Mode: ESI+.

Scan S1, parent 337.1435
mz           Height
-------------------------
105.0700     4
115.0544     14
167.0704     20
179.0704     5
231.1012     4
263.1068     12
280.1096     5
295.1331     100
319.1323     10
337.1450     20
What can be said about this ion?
The ion is C21H21O4+. It comes off at 8.2 min.
Peaks:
- 115.0544 C9H7+
- 167.0704 C9H11O3+
- 179.0704 C10H11O3+
- 263.1068 C18H15O2+
- 295.1331 C19H19O3+
- 319.1323 C21H19O3+
- 337.1450 C21H21O4+ precursor

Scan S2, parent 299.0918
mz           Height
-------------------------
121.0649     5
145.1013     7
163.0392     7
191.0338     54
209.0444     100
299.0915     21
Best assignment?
Ion formula probably C17H15O5+. It comes off at 8.3 min.
Peaks:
- 121.0649 C8H9O+
- 163.0392 C9H7O3+
- 191.0338 C10H7O4+
- 209.0444 C10H9O5+
- 299.0915 C17H15O5+ precursor

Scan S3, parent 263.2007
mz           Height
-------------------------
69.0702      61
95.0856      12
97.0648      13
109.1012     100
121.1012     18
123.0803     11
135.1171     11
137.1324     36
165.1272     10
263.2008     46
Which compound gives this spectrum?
The ion is C17H27O2+. It comes off at 8.3 min.
Peaks:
- 69.0702 C5H9+
- 95.0856 C7H11+
- 97.0648 C6H9O+
- 109.1012 C8H13+
- 121.1012 C9H13+
- 123.0803 C8H11O+
- 135.1171 C10H15+
- 137.1324 C10H17+
- 165.1272 C11H17O+
- 263.2008 C17H27O2+ precursor

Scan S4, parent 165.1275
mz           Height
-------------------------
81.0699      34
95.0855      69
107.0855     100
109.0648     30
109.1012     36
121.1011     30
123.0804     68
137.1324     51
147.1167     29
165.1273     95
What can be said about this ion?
The ion is C11H17O+. It comes off at 8.4 min.
Peaks:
- 81.0699 C6H9+
- 95.0855 C7H11+
- 107.0855 C8H11+
- 109.0648 C7H9O+
- 109.1012 C8H13+
- 121.1011 C9H13+
- 123.0804 C8H11O+
- 137.1324 C10H17+
- 147.1167 C11H15+
- 165.1273 C11H17O+ precursor

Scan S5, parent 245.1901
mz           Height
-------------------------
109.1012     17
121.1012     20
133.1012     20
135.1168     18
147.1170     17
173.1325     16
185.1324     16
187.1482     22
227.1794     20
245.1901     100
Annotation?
The ion is C17H25O+. It comes off at 8.4 min.
Ranked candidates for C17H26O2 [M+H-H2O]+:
- CC1C(=O)CCC2(C)C3=CCCC(O)C3(C)CCC12, p=0.10
- something else, p=0.90
Peaks:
- 109.1012 C8H13+
- 121.1012 C9H13+
- 133.1012 C10H13+
- 135.1168 C10H15+
- 147.1170 C11H15+
- 173.1325 C13H17+
- 185.1324 C14H17+
- 187.1482 C14H19+
- 227.1794 C17H23+
- 245.1901 C17H25O+ precursor

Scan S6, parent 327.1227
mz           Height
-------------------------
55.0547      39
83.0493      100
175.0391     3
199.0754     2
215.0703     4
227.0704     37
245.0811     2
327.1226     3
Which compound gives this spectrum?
The ion is C19H19O5+. Class: Coumarins and derivatives. It comes off at 8.6 min.
Ranked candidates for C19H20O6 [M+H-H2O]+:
- Lasepitin, CC=C(C)C(=O)OC1c2c(ccc3ccc(=O)oc23)OC(C)(C)C1O, p=0.10
- Isolaserpitin, CC=C(C)C(=O)OC1C(O)c2c(ccc3ccc(=O)oc23)OC1(C)C, p=0.04
- CC(C)=CC(=O)OC1C(O)c2c(ccc3ccc(=O)oc23)OC1(C)C, p=0.03
- something else, p=0.83
Peaks:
- 55.0547 C4H7+
- 83.0493 C5H7O+
- 227.0704 C14H11O3+
- 327.1226 C19H19O5+ precursor

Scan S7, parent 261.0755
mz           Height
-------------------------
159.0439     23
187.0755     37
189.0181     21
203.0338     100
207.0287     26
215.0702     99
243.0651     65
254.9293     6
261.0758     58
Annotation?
The ion is C14H13O5+. Class: Coumarins and derivatives. It comes off at 8.6 min.
Peaks:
- 159.0439 C10H7O2+
- 187.0755 C12H11O2+
- 203.0338 C11H7O4+
- 207.0287 C10H7O5+
- 215.0702 C13H11O3+
- 243.0651 C14H11O4+
- 261.0758 C14H13O5+ precursor

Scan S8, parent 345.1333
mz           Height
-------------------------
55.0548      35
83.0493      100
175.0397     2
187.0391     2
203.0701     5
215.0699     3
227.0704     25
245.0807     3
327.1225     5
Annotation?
Lasepitin, C19H20O6, [M+H]+, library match (level 2). SMILES CC=C(C)C(=O)OC1c2c(ccc3ccc(=O)oc23)OC(C)(C)C1O The isomer Isolaserpitin (CC=C(C)C(=O)OC1C(O)c2c(ccc3ccc(=O)oc23)OC1(C)C) fits about as well. Class: Phenylpropanoids and polyketides > Coumarins and derivatives. It comes off at 8.6 min.
Peaks:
- 55.0548 C4H7+
- 83.0493 C5H7O+
- 175.0397 C10H7O3+
- 187.0391 C11H7O3+
- 203.0701 C12H11O3+
- 215.0699 C13H11O3+
- 227.0704 C14H11O3+
- 245.0807 C14H13O4+

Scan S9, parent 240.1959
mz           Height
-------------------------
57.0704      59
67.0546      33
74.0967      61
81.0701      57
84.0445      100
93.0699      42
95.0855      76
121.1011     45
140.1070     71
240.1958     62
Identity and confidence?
The ion is C14H26NO2+. It comes off at 8.7 min.
Peaks:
- 57.0704 C4H9+
- 67.0546 C5H7+
- 74.0967 C4H12N+
- 81.0701 C6H9+
- 84.0445 C4H6NO+
- 93.0699 C7H9+
- 95.0855 C7H11+
- 121.1011 C9H13+
- 140.1070 C8H14NO+
- 240.1958 C14H26NO2+ precursor

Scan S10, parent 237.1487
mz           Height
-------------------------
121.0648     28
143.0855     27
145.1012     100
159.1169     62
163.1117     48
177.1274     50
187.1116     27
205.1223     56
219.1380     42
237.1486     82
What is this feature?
Ion C14H21O3+, likely [M+H]+ of C14H20O3; structure open. It comes off at 8.7 min.
Peaks:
- 121.0648 C8H9O+
- 143.0855 C11H11+
- 145.1012 C11H13+
- 159.1169 C12H15+
- 163.1117 C11H15O+
- 177.1274 C12H17O+
- 187.1116 C13H15O+
- 205.1223 C13H17O2+
- 219.1380 C14H19O2+
- 237.1486 C14H21O3+ precursor

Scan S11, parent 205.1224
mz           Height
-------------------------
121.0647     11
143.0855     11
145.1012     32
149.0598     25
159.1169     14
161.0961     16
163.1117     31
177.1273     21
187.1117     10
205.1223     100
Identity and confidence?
The ion is C13H17O2+. Possibly an in-source product of S10. It comes off at 8.7 min.
Peaks:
- 121.0647 C8H9O+
- 143.0855 C11H11+
- 145.1012 C11H13+
- 149.0598 C9H9O2+
- 159.1169 C12H15+
- 161.0961 C11H13O+
- 163.1117 C11H15O+
- 177.1273 C12H17O+
- 187.1117 C13H15O+
- 205.1223 C13H17O2+ precursor

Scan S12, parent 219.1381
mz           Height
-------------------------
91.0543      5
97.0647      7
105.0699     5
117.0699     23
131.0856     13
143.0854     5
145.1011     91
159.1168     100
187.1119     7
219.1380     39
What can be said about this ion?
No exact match. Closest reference: Methyl jasmonate, CCC=CCC1C(=O)CCC1CC(=O)OC ([M+H-H2O]+ 207.1380), shifted by +12.0000 (+C). Ion formula C14H19O2+. Possibly an in-source product of S10. It comes off at 8.8 min.
Peaks:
- 91.0543 C7H7+
- 105.0699 C8H9+
- 117.0699 C9H9+
- 131.0856 C10H11+
- 143.0854 C11H11+
- 145.1011 C11H13+
- 159.1168 C12H15+
- 187.1119 C13H15O+
- 219.1380 C14H19O2+ precursor

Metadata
Acquired on: Q Exactive
Preparation in this study: Natural product library plates analysed by LC-MS/MS, Q Exactive, positive ionisation mode.
Method: Q Exactive, positive mode
Material: natural product library plate
Study: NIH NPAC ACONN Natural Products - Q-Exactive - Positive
